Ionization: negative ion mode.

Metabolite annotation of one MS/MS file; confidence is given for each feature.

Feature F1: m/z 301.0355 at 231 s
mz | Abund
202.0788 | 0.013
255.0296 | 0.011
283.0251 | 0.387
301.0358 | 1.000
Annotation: The ion is C15H9O7-. (p = 0.99)

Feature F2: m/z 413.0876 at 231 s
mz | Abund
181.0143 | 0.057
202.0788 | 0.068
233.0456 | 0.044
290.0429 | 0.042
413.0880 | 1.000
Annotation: Ion C21H17O9-, likely [M-H]- of C21H18O9; structure open. (p = 0.97).
Fragment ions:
- 181.0143 = C8H5O5-
- 233.0456 = C12H9O5- (loss of C9H8O4)
- 290.0429 = C14H10O7-•
- 413.0880 = precursor

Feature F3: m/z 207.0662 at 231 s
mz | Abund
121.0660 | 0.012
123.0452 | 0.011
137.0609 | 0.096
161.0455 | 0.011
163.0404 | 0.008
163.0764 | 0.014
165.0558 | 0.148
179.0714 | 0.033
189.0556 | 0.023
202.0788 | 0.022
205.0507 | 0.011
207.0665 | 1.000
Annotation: Ion C11H11O4-, likely [M-H]- of C11H12O4; structure open. (p = 1.00).
Possible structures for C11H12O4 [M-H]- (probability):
- 2,4-dihydroxy-3-methyl-6-(2-oxopropyl)benzaldehyde, CC(=O)Cc1cc(O)c(C)c(O)c1C=O 0.34
- 2,4-dihydroxy-3-methyl-5-(2-oxopropyl)benzaldehyde, CC(=O)Cc1cc(C=O)c(O)c(C)c1O 0.04
- none of these 0.62
Fragment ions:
- 121.0660 = C8H9O- (loss of C3H2O3)
- 123.0452 = C7H7O2- (loss of C4H4O2)
- 137.0609 = C8H9O2- (loss of C3H2O2)
- 163.0404 = C9H7O3- (loss of C2H4O)
- 163.0764 = C10H11O2- (loss of CO2)
- 165.0558 = C9H9O3- (loss of C2H2O)
- 179.0714 = C10H11O3- (loss of CO)
- 189.0556 = C11H9O3- (loss of H2O)
- 207.0665 = precursor

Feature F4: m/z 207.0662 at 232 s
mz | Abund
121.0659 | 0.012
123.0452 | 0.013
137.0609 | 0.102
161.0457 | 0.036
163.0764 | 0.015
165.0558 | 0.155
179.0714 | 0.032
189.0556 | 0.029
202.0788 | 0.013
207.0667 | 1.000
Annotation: Ion C11H11O4-, likely [M-H]- of C11H12O4; structure open. (p = 1.00).
Possible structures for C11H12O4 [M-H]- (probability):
- 2,4-dihydroxy-3-methyl-6-(2-oxopropyl)benzaldehyde, CC(=O)Cc1cc(O)c(C)c(O)c1C=O 0.34
- 2,4-dihydroxy-3-methyl-5-(2-oxopropyl)benzaldehyde, CC(=O)Cc1cc(C=O)c(O)c(C)c1O 0.04
- none of these 0.62
Fragment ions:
- 121.0659 = C8H9O- (loss of C3H2O3)
- 123.0452 = C7H7O2- (loss of C4H4O2)
- 137.0609 = C8H9O2- (loss of C3H2O2)
- 163.0764 = C10H11O2- (loss of CO2)
- 165.0558 = C9H9O3- (loss of C2H2O)
- 179.0714 = C10H11O3- (loss of CO)
- 189.0556 = C11H9O3- (loss of H2O)
- 207.0667 = precursor

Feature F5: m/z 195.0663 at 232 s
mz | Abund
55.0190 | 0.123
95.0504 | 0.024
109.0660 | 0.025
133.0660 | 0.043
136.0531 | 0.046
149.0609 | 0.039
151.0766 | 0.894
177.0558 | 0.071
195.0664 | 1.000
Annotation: The ion is C10H11O4-. Class: Phenylpropanoic acids. (p = 1.00).
Fragment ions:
- 55.0190 = C3H3O- (loss of C7H8O3)
- 133.0660 = C9H9O- (loss of CH2O3)
- 149.0609 = C9H9O2- (loss of CH2O2)
- 151.0766 = C9H11O2- (loss of CO2)
- 177.0558 = C10H9O3- (loss of H2O)
- 195.0664 = precursor

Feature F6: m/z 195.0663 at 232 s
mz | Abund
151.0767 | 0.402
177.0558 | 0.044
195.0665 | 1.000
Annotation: The ion is C10H11O4-. (p = 1.00).
Fragment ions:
- 151.0767 = C9H11O2- (loss of CO2)
- 177.0558 = C10H9O3- (loss of H2O)
- 195.0665 = precursor

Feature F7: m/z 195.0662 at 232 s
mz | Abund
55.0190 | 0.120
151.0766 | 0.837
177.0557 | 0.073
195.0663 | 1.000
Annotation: The ion is C10H11O4-. (p = 1.00).
Fragment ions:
- 55.0190 = C3H3O- (loss of C7H8O3)
- 151.0766 = C9H11O2- (loss of CO2)
- 177.0557 = C10H9O3- (loss of H2O)
- 195.0663 = precursor

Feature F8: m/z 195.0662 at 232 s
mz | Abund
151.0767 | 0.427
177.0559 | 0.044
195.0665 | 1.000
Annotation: The ion is C10H11O4-. (p = 1.00).
Fragment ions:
- 151.0767 = C9H11O2- (loss of CO2)
- 177.0559 = C10H9O3- (loss of H2O)
- 195.0665 = precursor

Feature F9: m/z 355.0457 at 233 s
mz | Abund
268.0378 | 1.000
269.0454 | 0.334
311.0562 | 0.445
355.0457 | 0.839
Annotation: Ion C18H11O8-, likely [M-H]- of C18H12O8; structure open. (p = 0.98).
Fragment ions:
- 268.0378 = C15H8O5-•
- 269.0454 = C15H9O5- (loss of C3H2O3)
- 311.0562 = C17H11O6- (loss of CO2)
- 355.0457 = precursor

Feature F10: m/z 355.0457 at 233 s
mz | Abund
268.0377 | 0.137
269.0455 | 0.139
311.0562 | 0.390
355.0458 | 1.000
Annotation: Ion C18H11O8-, likely [M-H]- of C18H12O8; structure open. (p = 0.99).
Fragment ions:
- 268.0377 = C15H8O5-•
- 269.0455 = C15H9O5- (loss of C3H2O3)
- 311.0562 = C17H11O6- (loss of CO2)
- 355.0458 = precursor

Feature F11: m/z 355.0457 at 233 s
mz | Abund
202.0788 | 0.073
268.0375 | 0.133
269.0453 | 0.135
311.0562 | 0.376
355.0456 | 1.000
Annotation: Ion C18H11O8-, likely [M-H]- of C18H12O8; structure open. (p = 0.99).
Fragment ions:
- 268.0375 = C15H8O5-•
- 269.0453 = C15H9O5- (loss of C3H2O3)
- 311.0562 = C17H11O6- (loss of CO2)
- 355.0456 = precursor

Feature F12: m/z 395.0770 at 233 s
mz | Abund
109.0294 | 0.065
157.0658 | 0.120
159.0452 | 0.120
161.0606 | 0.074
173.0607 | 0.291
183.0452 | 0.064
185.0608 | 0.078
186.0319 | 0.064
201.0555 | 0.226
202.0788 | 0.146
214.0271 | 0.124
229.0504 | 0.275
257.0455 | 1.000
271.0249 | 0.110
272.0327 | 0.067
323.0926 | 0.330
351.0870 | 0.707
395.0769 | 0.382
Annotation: The ion is C21H15O8-. (p = 0.97).
Fragment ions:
- 109.0294 = C6H5O2-
- 157.0658 = C11H9O-
- 159.0452 = C10H7O2-
- 161.0606 = C10H9O2-
- 173.0607 = C11H9O2-
- 183.0452 = C12H7O2-
- 185.0608 = C12H9O2-
- 201.0555 = C12H9O3- (loss of C9H6O5)
- 229.0504 = C13H9O4- (loss of C8H6O4)
- 257.0455 = C14H9O5- (loss of C7H6O3)
- 323.0926 = C19H15O5- (loss of C2O3)
- 351.0870 = C20H15O6- (loss of CO2)
- 395.0769 = precursor

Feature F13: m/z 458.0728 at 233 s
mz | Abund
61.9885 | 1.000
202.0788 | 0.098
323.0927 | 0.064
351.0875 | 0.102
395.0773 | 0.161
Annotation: Formula only (level 4): ion C21H16NO11-; adduct uncertain.
Fragment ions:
- 323.0927 = C19H15O5- (loss of C2HNO6)
- 351.0875 = C20H15O6- (loss of CHNO5)

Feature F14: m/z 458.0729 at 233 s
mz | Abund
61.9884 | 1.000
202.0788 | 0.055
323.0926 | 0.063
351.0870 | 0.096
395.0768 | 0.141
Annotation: Precursor ion composition C21H16NO11-; no structure assigned.
Fragment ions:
- 323.0926 = C19H15O5- (loss of C2HNO6)
- 351.0870 = C20H15O6- (loss of CHNO5)

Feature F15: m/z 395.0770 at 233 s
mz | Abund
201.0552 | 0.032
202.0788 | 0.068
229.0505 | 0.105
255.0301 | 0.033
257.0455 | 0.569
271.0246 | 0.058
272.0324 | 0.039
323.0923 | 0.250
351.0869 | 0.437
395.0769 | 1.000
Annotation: The ion is C21H15O8-. (p = 0.97).
Fragment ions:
- 201.0552 = C12H9O3- (loss of C9H6O5)
- 229.0505 = C13H9O4- (loss of C8H6O4)
- 257.0455 = C14H9O5- (loss of C7H6O3)
- 323.0923 = C19H15O5- (loss of C2O3)
- 351.0869 = C20H15O6- (loss of CO2)
- 395.0769 = precursor

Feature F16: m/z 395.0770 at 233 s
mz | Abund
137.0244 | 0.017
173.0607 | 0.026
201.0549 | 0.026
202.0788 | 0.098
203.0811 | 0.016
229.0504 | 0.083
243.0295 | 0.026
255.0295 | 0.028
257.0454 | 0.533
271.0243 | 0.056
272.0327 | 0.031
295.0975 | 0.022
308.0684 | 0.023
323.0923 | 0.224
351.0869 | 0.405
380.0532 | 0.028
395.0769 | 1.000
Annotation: The ion is C21H15O8-. (p = 0.97).
Fragment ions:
- 173.0607 = C11H9O2-
- 201.0549 = C12H9O3- (loss of C9H6O5)
- 229.0504 = C13H9O4- (loss of C8H6O4)
- 243.0295 = C13H7O5- (loss of C8H8O3)
- 257.0454 = C14H9O5- (loss of C7H6O3)
- 295.0975 = C18H15O4- (loss of C3O4)
- 323.0923 = C19H15O5- (loss of C2O3)
- 351.0869 = C20H15O6- (loss of CO2)
- 395.0769 = precursor

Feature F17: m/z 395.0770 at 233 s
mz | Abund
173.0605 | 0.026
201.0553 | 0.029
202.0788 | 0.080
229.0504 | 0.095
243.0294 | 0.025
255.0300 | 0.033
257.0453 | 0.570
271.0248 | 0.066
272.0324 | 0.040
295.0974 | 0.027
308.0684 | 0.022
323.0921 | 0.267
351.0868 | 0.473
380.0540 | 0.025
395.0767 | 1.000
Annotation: The ion is C21H15O8-. (p = 0.97).
Fragment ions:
- 173.0605 = C11H9O2-
- 201.0553 = C12H9O3- (loss of C9H6O5)
- 229.0504 = C13H9O4- (loss of C8H6O4)
- 243.0294 = C13H7O5- (loss of C8H8O3)
- 257.0453 = C14H9O5- (loss of C7H6O3)
- 295.0974 = C18H15O4- (loss of C3O4)
- 323.0921 = C19H15O5- (loss of C2O3)
- 351.0868 = C20H15O6- (loss of CO2)
- 395.0767 = precursor

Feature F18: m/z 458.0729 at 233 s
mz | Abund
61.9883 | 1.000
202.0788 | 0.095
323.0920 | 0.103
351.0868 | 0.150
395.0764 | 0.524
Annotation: The ion is best explained as C21H16NO11-.
Fragment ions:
- 323.0920 = C19H15O5- (loss of C2HNO6)
- 351.0868 = C20H15O6- (loss of CHNO5)

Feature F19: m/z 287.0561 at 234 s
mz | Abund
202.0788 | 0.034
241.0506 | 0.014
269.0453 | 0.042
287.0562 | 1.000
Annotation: The ion is C15H11O6-. (p = 1.00).
Fragment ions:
- 241.0506 = C14H9O4- (loss of CH2O2)
- 269.0453 = C15H9O5- (loss of H2O)
- 287.0562 = precursor

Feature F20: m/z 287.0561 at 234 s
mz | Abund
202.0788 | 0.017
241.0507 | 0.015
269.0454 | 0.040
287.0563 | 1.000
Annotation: The ion is C15H11O6-. (p = 1.00).
Fragment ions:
- 241.0507 = C14H9O4- (loss of CH2O2)
- 269.0454 = C15H9O5- (loss of H2O)
- 287.0563 = precursor

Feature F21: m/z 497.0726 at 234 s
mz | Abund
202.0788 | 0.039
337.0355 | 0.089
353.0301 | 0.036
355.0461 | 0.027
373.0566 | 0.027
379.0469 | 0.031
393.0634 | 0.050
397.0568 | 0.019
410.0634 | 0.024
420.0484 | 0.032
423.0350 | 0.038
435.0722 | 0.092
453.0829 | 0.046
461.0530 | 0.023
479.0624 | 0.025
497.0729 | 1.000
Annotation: The ion is C24H17O12-. (p = 0.99).
Fragment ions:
- 355.0461 = C18H11O8- (loss of C6H6O4)
- 373.0566 = C18H13O9- (loss of C6H4O3)
- 379.0469 = C20H11O8- (loss of C4H6O4)
- 397.0568 = C20H13O9- (loss of C4H4O3)
- 410.0634 = C21H14O9-•
- 420.0484 = C22H12O9-•
- 423.0350 = C21H11O10- (loss of C3H6O2)
- 435.0722 = C23H15O9- (loss of CH2O3)
- 453.0829 = C23H17O10- (loss of CO2)
- 479.0624 = C24H15O11- (loss of H2O)
- 497.0729 = precursor

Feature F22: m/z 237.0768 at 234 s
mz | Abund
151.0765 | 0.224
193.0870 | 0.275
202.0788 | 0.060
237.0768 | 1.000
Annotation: Ion C12H13O5-, likely [M-H]- of C12H14O5; structure open. (p = 0.94).
Possible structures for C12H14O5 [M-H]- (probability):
- Sclerotinin B, Cc1c(O)c(C)c2c(c1O)C(=O)OC(C)(O)C2 0.11
- 46-dimethylcurvulinic acid, CC(=O)c1c(O)c(C)c(O)c(C)c1CC(=O)O 0.06
- none of these 0.83
Fragment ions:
- 151.0765 = C9H11O2- (loss of C3H2O3)
- 193.0870 = C11H13O3- (loss of CO2)
- 237.0768 = precursor

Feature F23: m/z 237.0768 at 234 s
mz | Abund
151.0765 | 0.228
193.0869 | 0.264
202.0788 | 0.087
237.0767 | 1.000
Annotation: Ion C12H13O5-, likely [M-H]- of C12H14O5; structure open. (p = 0.94).
Possible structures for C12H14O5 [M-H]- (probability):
- Sclerotinin B, Cc1c(O)c(C)c2c(c1O)C(=O)OC(C)(O)C2 0.11
- 46-dimethylcurvulinic acid, CC(=O)c1c(O)c(C)c(O)c(C)c1CC(=O)O 0.06
- none of these 0.83
Fragment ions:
- 151.0765 = C9H11O2- (loss of C3H2O3)
- 193.0869 = C11H13O3- (loss of CO2)
- 237.0767 = precursor

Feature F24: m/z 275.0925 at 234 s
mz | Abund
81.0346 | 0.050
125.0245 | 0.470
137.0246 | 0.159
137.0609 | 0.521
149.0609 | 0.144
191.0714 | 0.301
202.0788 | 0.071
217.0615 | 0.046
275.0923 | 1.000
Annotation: The ion is C15H15O5-. (p = 1.00).
Fragment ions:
- 81.0346 = C5H5O- (loss of C10H10O4)
- 125.0245 = C6H5O3- (loss of C9H10O2)
- 137.0246 = C7H5O3- (loss of C8H10O2)
- 137.0609 = C8H9O2- (loss of C7H6O3)
- 149.0609 = C9H9O2- (loss of C6H6O3)
- 191.0714 = C11H11O3- (loss of C4H4O2)
- 275.0923 = precursor

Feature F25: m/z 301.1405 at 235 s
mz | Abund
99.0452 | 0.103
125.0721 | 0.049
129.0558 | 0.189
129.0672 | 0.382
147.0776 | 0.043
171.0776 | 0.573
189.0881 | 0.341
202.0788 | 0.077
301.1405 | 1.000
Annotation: The ion is C13H21N2O6-. Class: Carboxylic acids and derivatives. (p = 1.00).
Fragment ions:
- 99.0452 = C5H7O2-
- 125.0721 = C6H9N2O- (loss of C7H12O5)
- 129.0558 = C6H9O3- (loss of C7H12N2O3)
- 129.0672 = C5H9N2O2- (loss of C8H12O4)
- 147.0776 = C5H11N2O3- (loss of C8H10O3)
- 171.0776 = C7H11N2O3- (loss of C6H10O3)
- 189.0881 = C7H13N2O4- (loss of C6H8O2)
- 301.1405 = precursor

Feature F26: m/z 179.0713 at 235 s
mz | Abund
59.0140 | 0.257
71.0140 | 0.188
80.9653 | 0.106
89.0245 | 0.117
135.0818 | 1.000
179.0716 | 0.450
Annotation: The ion is C10H11O3-. (p = 1.00).
Fragment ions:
- 59.0140 = C2H3O2- (loss of C8H8O)
- 71.0140 = C3H3O2- (loss of C7H8O)
- 89.0245 = C3H5O3- (loss of C7H6)
- 135.0818 = C9H11O- (loss of CO2)
- 179.0716 = precursor

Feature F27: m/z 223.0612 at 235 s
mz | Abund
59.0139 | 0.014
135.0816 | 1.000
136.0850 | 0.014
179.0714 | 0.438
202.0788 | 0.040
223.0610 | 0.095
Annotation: The ion is C11H11O5-. (p = 0.99).
Fragment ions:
- 135.0816 = C9H11O- (loss of C2O4)
- 179.0714 = C10H11O3- (loss of CO2)
- 223.0610 = precursor

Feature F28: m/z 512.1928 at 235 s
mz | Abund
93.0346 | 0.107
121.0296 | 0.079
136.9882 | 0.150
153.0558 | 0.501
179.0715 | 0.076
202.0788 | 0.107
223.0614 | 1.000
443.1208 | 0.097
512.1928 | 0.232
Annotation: Tentative composition C27H30NO9-. (p = 0.83).
Fragment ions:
- 93.0346 = C6H5O-
- 121.0296 = C7H5O2-
- 153.0558 = C8H9O3-
- 179.0715 = C10H11O3-
- 223.0614 = C11H11O5-
- 512.1928 = precursor

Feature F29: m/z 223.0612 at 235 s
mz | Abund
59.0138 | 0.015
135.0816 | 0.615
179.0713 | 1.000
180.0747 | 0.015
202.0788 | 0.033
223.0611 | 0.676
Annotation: The ion is C11H11O5-. (p = 0.99).
Fragment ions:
- 135.0816 = C9H11O- (loss of C2O4)
- 179.0713 = C10H11O3- (loss of CO2)
- 223.0611 = precursor
